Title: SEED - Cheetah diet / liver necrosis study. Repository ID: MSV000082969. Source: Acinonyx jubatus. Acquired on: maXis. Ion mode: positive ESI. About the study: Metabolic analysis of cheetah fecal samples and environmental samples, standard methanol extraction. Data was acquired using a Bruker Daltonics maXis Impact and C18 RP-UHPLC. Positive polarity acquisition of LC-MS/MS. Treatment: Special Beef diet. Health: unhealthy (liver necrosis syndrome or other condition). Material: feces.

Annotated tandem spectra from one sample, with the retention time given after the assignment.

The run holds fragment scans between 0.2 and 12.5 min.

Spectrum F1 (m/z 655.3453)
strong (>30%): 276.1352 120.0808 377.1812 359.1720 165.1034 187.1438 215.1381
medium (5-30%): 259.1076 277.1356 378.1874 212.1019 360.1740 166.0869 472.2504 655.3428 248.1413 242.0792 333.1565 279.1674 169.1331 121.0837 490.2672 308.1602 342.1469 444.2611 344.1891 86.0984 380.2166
Ion C33H47N6O8+, likely [M+H]+ of C33H46N6O8; structure open. Class: Carboxylic acids and derivatives. RT 233 s.
Assigned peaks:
120.0808 C8H10N+
166.0869 C9H12NO2+
169.1331 C9H17N2O+
187.1438 C9H19N2O2+
212.1019 C7H12N6O2+•
215.1381 C10H19N2O3+
259.1076 C14H15N2O3+
276.1352 C14H18N3O3+
308.1602 C15H22N3O4+
333.1565 C16H21N4O4+
359.1720 C18H23N4O4+
377.1812 C18H25N4O5+
444.2611 C23H34N5O4+
655.3428 C33H47N6O8+ (precursor)
Candidates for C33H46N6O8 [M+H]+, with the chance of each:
CCC(C)C(NC(=O)C(NC(=O)C(CCC(N)=O)NC(=O)C(N)Cc1ccccc1)C(C)O)C(=O)NC(Cc1ccccc1)C(=O)O (in silico) (0.13)
CC(C)CC(NC(=O)C(NC(=O)C(CCC(N)=O)NC(=O)C(N)Cc1ccccc1)C(C)O)C(=O)NC(Cc1ccccc1)C(=O)O (in silico) (0.08)
none of these (0.79)

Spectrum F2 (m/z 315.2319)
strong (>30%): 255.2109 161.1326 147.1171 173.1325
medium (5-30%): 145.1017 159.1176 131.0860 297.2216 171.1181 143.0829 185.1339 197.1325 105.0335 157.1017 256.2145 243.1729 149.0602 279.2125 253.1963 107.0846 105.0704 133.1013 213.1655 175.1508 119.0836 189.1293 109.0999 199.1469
Composition C21H31O2+; not identified further. Class: Steroids and steroid derivatives. RT 225 s.
Assigned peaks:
105.0335 C7H5O+
105.0704 C8H9+
107.0846 C8H11+
131.0860 C10H11+
133.1013 C10H13+
145.1017 C11H13+
147.1171 C11H15+
149.0602 C9H9O2+
157.1017 C12H13+
159.1176 C12H15+
161.1326 C12H17+
173.1325 C13H17+
197.1325 C15H17+
255.2109 C19H27+ (C2H4O2 lost)
297.2216 C21H29O+ (H2O lost)
Candidates, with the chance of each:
17alpha-hydroxypregnenolone, CC(=O)C1(O)CCC2C3CC=C4CC(O)CCC4(C)C3CCC21C as [M+H-H2O]+ (0.30)
5beta-pregn-11-ene-3,20-dione, CC(=O)C1CCC2C3CCC4CC(=O)CCC4(C)C3C=CC12C as [M+H]+ (0.10)
none of these (0.60)

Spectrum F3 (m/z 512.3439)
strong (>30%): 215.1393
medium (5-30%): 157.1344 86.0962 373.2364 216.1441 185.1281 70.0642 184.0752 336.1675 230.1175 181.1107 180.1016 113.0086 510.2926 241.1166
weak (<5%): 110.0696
Ion C25H46N5O6+, likely [M+H]+ of C25H45N5O6; structure open. Class: Polypeptides. RT 222 s.
Assigned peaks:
70.0642 C4H8N+
86.0962 C5H12N+
157.1344 C8H17N2O+
180.1016 C10H14NO2+
184.0752 C12H10NO+
185.1281 C9H17N2O2+
215.1393 C10H19N2O3+
230.1175 C14H16NO2+

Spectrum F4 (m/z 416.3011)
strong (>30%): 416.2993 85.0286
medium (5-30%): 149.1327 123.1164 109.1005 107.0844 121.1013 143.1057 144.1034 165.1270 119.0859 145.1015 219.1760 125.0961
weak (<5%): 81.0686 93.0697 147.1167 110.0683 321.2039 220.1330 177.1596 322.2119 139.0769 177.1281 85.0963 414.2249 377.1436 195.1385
Level 3: CAR 15:1;O2 | C22H41NO6 | [M+H]+. RT 235 s.
Assigned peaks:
85.0286 C4H5O2+
93.0697 C7H9+
109.1005 C8H13+
119.0859 C9H11+
121.1013 C9H13+
123.1164 C9H15+
125.0961 C8H13O+
143.1057 C8H15O2+
145.1015 C11H13+
147.1167 C11H15+
149.1327 C11H17+
165.1270 C11H17O+
177.1281 C12H17O+
195.1385 C12H19O2+
220.1330 C13H18NO2+
416.2993 C22H42NO6+ (precursor)

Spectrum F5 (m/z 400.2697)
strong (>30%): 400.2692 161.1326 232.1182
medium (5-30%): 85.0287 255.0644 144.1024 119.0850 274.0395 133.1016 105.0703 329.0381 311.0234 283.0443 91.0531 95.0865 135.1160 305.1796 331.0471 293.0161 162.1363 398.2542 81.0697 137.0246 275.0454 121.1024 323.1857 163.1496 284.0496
Lipid: CAR 14:2;O2 (C21H37NO6, [M+H]+). RT 238 s.
Assigned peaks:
81.0697 C6H9+
85.0287 C4H5O2+
95.0865 C7H11+
105.0703 C8H9+
119.0850 C9H11+
133.1016 C10H13+
135.1160 C10H15+
144.1024 C7H14NO2+
161.1326 C12H17+
232.1182 C10H18NO5+
323.1857 C18H27O5+ (C3H11NO lost)
400.2692 C21H38NO6+ (precursor)

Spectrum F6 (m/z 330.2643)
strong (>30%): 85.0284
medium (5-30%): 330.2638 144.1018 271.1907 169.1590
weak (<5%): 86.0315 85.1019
[M+H]+ of CAR 11:0, C18H35NO4 (rule-based lipid annotation). RT 310 s.
Assigned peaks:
85.0284 C4H5O2+
144.1018 C7H14NO2+
169.1590 C11H21O+
271.1907 C15H27O4+ (C3H9N lost)
330.2638 C18H36NO4+ (precursor)

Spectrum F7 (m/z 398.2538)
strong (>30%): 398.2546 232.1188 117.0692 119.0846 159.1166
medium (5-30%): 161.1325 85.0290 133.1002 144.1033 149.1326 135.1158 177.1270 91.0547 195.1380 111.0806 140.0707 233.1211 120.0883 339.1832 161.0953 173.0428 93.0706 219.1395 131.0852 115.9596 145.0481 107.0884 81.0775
Fragments are those of a acylcarnitine. Mass fits CAR 14:3;O2, C21H35NO6, as [M+H]+. RT 237 s.
Assigned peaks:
85.0290 C4H5O2+
91.0547 C7H7+
93.0706 C7H9+
111.0806 C7H11O+
117.0692 C9H9+
119.0846 C9H11+
131.0852 C10H11+
133.1002 C10H13+
140.0707 C7H10NO2+
149.1326 C11H17+
159.1166 C12H15+
161.0953 C11H13O+
161.1325 C12H17+
177.1270 C12H17O+
195.1380 C12H19O2+
232.1188 C10H18NO5+
398.2546 C21H36NO6+ (precursor)

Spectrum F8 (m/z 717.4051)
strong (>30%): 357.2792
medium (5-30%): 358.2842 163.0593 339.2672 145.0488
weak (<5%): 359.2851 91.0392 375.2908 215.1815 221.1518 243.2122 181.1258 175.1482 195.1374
Composition C36H61O14+; not identified further. Class: Steroids and steroid derivatives. RT 307 s.
Assigned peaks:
145.0488 C6H9O4+
163.0593 C6H11O5+
339.2672 C24H35O+
357.2792 C24H37O2+

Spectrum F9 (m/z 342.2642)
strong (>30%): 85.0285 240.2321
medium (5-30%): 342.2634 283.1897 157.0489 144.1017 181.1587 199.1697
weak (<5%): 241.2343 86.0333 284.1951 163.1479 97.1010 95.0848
[M+H]+ of CAR 12:1, C19H35NO4 (rule-based lipid annotation). RT 315 s.
Assigned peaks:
85.0285 C4H5O2+
144.1017 C7H14NO2+
157.0489 C7H9O4+
181.1587 C12H21O+
199.1697 C12H23O2+
240.2321 C15H30NO+
283.1897 C16H27O4+ (C3H9N lost)
342.2634 C19H36NO4+ (precursor)

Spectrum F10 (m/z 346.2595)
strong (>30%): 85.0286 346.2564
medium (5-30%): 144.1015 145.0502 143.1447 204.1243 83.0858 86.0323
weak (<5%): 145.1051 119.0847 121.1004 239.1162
Fragments are those of a acylcarnitine. Mass fits CAR 11:0;O, C18H35NO5, as [M+H]+. Only the carbons, unsaturation and extra oxygens of the chain are known. RT 264 s.
Assigned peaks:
83.0858 C6H11+
85.0286 C4H5O2+
144.1015 C7H14NO2+
145.0502 C6H9O4+
346.2564 C18H36NO5+ (precursor)

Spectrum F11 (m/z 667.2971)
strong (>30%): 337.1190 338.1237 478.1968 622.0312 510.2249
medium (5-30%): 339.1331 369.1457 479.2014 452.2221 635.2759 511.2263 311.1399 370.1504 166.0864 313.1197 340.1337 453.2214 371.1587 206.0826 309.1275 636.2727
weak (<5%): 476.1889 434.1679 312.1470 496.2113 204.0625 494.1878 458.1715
Ion C34H43N4O10+, likely [M+H]+ of C34H42N4O10; structure open. Class: Tetrapyrroles and derivatives. RT 220 s.
Assigned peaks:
166.0864 C9H12NO2+
309.1275 C23H17O+
311.1399 C18H19N2O3+
337.1190 C19H17N2O4+
338.1237 C16H20NO7+
339.1331 C19H19N2O4+
369.1457 C20H21N2O5+
370.1504 C17H24NO8+
452.2221 C30H30NO3+
458.1715 C26H24N3O5+
478.1968 C26H28N3O6+
496.2113 C31H30NO5+
Candidates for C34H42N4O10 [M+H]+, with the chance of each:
COC(=O)C1C(=O)c2c([nH]c(CC3NC(=O)C(C)=C3CCO)c2C)C1c1[nH]c(CC2NC(=O)C(C(O)CO)=C2C)c(C)c1CCC(=O)O (in silico) (0.16)
none of these (0.84)

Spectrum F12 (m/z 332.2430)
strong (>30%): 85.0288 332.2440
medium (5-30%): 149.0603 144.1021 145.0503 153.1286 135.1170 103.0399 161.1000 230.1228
CAR 10:0;O, C17H33NO5, [M+H]+; acylcarnitine by its class-specific fragments. RT 256 s.
Assigned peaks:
85.0288 C4H5O2+
103.0399 C4H7O3+
135.1170 C10H15+
144.1021 C7H14NO2+
145.0503 C6H9O4+
149.0603 C9H9O2+
332.2440 C17H34NO5+ (precursor)

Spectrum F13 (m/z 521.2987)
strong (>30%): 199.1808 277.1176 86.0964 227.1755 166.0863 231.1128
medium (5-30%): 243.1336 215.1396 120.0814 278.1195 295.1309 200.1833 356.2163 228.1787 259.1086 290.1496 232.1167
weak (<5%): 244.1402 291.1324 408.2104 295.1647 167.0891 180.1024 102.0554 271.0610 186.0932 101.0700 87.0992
Ion C26H41N4O7+, likely [M+H]+ of C26H40N4O7; structure open. RT 224 s.
Assigned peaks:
86.0964 C5H12N+
120.0814 C8H10N+
166.0863 C9H12NO2+
199.1808 C11H23N2O+
215.1396 C10H19N2O3+
227.1755 C12H23N2O2+
231.1128 C13H15N2O2+
243.1336 C11H19N2O4+
259.1086 C14H15N2O3+
277.1176 C14H17N2O4+
290.1496 C15H20N3O3+
295.1647 C15H23N2O4+
Candidates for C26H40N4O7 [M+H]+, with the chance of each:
CCC(C)C(N)C(=O)NC(C(=O)NC(CCC(=O)O)C(=O)NC(Cc1ccccc1)C(=O)O)C(C)CC (in silico) (0.11)
CCC(C)C(N)C(=O)NC(CC(C)C)C(=O)NC(CCC(=O)O)C(=O)NC(Cc1ccccc1)C(=O)O (in silico) (0.04)
CCC(C)C(NC(=O)C(N)CC(C)C)C(=O)NC(CCC(=O)O)C(=O)NC(Cc1ccccc1)C(=O)O (in silico) (0.04)
none of these (0.81)

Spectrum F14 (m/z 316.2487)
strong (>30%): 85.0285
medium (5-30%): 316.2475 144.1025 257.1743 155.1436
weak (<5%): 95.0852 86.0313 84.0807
Lipid: CAR 10:0 (C17H33NO4, [M+H]+). RT 297 s.
Assigned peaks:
85.0285 C4H5O2+
144.1025 C7H14NO2+
155.1436 C10H19O+
257.1743 C14H25O4+ (C3H9N lost)
316.2475 C17H34NO4+ (precursor)

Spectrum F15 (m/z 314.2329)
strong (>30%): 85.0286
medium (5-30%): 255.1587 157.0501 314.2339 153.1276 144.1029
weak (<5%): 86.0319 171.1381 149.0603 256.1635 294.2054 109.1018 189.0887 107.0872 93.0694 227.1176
[M+H]+ of CAR 10:1, C17H31NO4 (rule-based lipid annotation). RT 272 s.
Assigned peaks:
85.0286 C4H5O2+
153.1276 C10H17O+
157.0501 C7H9O4+
255.1587 C14H23O4+ (C3H9N lost)
314.2339 C17H32NO4+ (precursor)

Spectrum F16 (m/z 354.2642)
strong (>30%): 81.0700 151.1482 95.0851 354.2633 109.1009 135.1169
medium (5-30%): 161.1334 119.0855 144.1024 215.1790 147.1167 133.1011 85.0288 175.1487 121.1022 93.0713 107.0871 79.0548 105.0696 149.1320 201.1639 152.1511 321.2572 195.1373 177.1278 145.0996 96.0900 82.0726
Composition C20H36NO4+; not identified further. RT 322 s.
Assigned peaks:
79.0548 C6H7+
81.0700 C6H9+
85.0288 C4H5O2+
95.0851 C7H11+
105.0696 C8H9+
109.1009 C8H13+
119.0855 C9H11+
133.1011 C10H13+
135.1169 C10H15+
144.1024 C7H14NO2+
147.1167 C11H15+
149.1320 C11H17+
151.1482 C11H19+
161.1334 C12H17+
175.1487 C13H19+
177.1278 C12H17O+
195.1373 C12H19O2+
354.2633 C20H36NO4+ (precursor)

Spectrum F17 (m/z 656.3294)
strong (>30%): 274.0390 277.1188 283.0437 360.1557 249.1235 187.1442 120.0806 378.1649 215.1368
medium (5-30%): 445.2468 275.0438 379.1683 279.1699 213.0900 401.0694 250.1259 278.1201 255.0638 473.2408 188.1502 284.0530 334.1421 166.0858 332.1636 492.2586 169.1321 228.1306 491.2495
Ion C33H46N5O9+, likely [M+H]+ of C33H45N5O9; structure open. Class: Carboxylic acids and derivatives. RT 239 s.
Assigned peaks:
120.0806 C8H10N+
166.0858 C9H12NO2+
187.1442 C9H19N2O2+
228.1306 C5H18N5O5+
249.1235 C13H17N2O3+
255.0638 C13H9N3O3+•
277.1188 C14H17N2O4+
279.1699 C15H23N2O3+
283.0437 C10H9N3O7+•
284.0530 C12H12O8+•
332.1636 C22H22NO2+
360.1557 C18H22N3O5+
378.1649 C18H24N3O6+
491.2495 C24H35N4O7+
492.2586 C26H38NO8+
Candidates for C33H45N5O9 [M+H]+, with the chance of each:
CCC(C)C(NC(=O)C(NC(=O)C(CCC(=O)O)NC(=O)C(N)Cc1ccccc1)C(C)O)C(=O)NC(Cc1ccccc1)C(=O)O (in silico) (0.17)
none of these (0.83)

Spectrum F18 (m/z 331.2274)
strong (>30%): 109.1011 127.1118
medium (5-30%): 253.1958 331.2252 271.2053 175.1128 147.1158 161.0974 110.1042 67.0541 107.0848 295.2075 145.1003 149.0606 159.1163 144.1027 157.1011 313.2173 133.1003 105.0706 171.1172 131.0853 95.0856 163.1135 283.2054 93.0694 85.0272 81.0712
Composition C21H31O3+; not identified further. RT 231 s.
Assigned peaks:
67.0541 C5H7+
93.0694 C7H9+
95.0856 C7H11+
105.0706 C8H9+
107.0848 C8H11+
109.1011 C8H13+
127.1118 C8H15O+
131.0853 C10H11+
133.1003 C10H13+
145.1003 C11H13+
149.0606 C9H9O2+
157.1011 C12H13+
159.1163 C12H15+
171.1172 C13H15+
253.1958 C19H25+ (C2H6O3 lost)
271.2053 C19H27O+ (C2H4O2 lost)
283.2054 C20H27O+ (CH4O2 lost)
313.2173 C21H29O2+ (H2O lost)
331.2252 C21H31O3+ (precursor)
Candidates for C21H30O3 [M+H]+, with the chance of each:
Dehydroepiandrosterone acetate, CC(=O)OC1CCC2(C)C(=CCC3C4CCC(=O)C4(C)CCC32)C1 (0.11)
16,17-Epoxypregnenolone, CC(=O)C12OC1CC1C3CC=C4CC(O)CCC4(C)C3CCC12C (0.09)
CC(=O)OC1=CCC2C3CC=C4CC(O)CCC4(C)C3CCC12C (0.03)
none of these (0.77)

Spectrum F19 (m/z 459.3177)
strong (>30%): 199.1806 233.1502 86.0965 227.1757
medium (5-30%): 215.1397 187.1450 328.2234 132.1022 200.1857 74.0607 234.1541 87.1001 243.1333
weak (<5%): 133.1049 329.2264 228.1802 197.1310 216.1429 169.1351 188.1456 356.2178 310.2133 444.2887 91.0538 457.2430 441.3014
Ion C22H43N4O6+, likely [M+H]+ of C22H42N4O6; structure open. RT 219 s.
Assigned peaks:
74.0607 C3H8NO+
86.0965 C5H12N+
132.1022 C6H14NO2+
187.1450 C9H19N2O2+
199.1806 C11H23N2O+
215.1397 C10H19N2O3+
227.1757 C12H23N2O2+
233.1502 C10H21N2O4+
243.1333 C11H19N2O4+
328.2234 C16H30N3O4+

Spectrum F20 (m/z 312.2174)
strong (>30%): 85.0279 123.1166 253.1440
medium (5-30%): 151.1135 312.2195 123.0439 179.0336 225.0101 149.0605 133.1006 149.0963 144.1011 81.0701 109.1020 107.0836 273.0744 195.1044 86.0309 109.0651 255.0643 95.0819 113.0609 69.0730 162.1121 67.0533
acylcarnitine; CAR 10:2; C17H29NO4; [M+H]+. RT 258 s.
Assigned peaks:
67.0533 C5H7+
81.0701 C6H9+
85.0279 C4H5O2+
109.0651 C7H9O+
109.1020 C8H13+
123.0439 C7H7O2+
123.1166 C9H15+
133.1006 C10H13+
144.1011 C7H14NO2+
149.0605 C9H9O2+
149.0963 C10H13O+
162.1121 C7H16NO3+
253.1440 C14H21O4+ (C3H9N lost)
312.2195 C17H30NO4+ (precursor)

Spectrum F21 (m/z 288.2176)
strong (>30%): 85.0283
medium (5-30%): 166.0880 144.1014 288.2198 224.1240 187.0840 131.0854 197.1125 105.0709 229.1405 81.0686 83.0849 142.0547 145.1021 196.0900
Composition C15H30NO4+; not identified further. Class: Fatty Acyls. RT 253 s.
Assigned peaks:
83.0849 C6H11+
85.0283 C4H5O2+
105.0709 C8H9+
131.0854 C10H11+
144.1014 C7H14NO2+
288.2198 C15H30NO4+ (precursor)

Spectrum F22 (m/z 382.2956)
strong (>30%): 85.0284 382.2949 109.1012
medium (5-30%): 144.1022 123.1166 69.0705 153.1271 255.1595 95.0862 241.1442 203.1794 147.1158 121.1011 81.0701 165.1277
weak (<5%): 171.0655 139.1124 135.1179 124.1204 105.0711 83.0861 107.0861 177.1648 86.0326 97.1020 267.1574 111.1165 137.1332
Composition C22H40NO4+; not identified further. RT 338 s.
Assigned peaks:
69.0705 C5H9+
81.0701 C6H9+
83.0861 C6H11+
85.0284 C4H5O2+
95.0862 C7H11+
107.0861 C8H11+
109.1012 C8H13+
121.1011 C9H13+
123.1166 C9H15+
139.1124 C9H15O+
144.1022 C7H14NO2+
153.1271 C10H17O+
165.1277 C11H17O+
171.0655 C8H11O4+
203.1794 C15H23+
241.1442 C13H21O4+
255.1595 C14H23O4+
382.2949 C22H40NO4+ (precursor)
